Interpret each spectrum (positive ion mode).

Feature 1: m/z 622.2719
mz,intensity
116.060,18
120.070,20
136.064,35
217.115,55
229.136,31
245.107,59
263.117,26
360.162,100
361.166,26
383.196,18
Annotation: No confident match or formula. RT = 2.7 min

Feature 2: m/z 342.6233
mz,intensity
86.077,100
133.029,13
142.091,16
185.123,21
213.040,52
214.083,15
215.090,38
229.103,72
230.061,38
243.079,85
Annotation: Unassigned. RT = 2.5 min

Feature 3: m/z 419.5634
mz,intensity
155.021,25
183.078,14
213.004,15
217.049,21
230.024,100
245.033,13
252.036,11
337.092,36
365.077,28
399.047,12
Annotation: Not annotated. RT = 2.6 min

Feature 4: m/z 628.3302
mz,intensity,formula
127.087,8,C6H11N2O+
141.102,4,
155.081,13,C7H11N2O2+
186.124,9,C8H16N3O2+
243.135,4,
245.113,4,
284.124,13,
415.219,100,
416.222,23,
628.329,9,C27H46N7O10+ precursor
Annotation: C27H46N7O10+; most likely C27H45N7O10 as [M+H]+. No structure assigned. RT = 2.4 min.
Structure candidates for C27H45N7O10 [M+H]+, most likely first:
  8% CCC(C)C(NC(=O)C(CCC(=O)O)NC(=O)CNC(=O)C1CCCN1C(=O)C(NC(=O)C(N)CC(N)=O)C(C)C)C(=O)O (in silico)
  3% CC(C)CC(NC(=O)C(CCC(=O)O)NC(=O)CNC(=O)C1CCCN1C(=O)C(NC(=O)C(N)CC(N)=O)C(C)C)C(=O)O (in silico)
  89% something else

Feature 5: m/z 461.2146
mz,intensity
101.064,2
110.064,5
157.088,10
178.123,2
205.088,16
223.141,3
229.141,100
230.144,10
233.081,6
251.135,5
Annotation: Unknown. RT = 2.5 min

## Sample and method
Organism listed for the study: Homo sapiens
Mass spectrometer: maXis
Extract: SPE, 100% methanol elution
Setting: anaerobic
Method: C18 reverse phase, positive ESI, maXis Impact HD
Material: culture supernatant
Medium: tryptic soy broth
Study: HMP cultures full set
Keywords: bacteria, cultures, gut
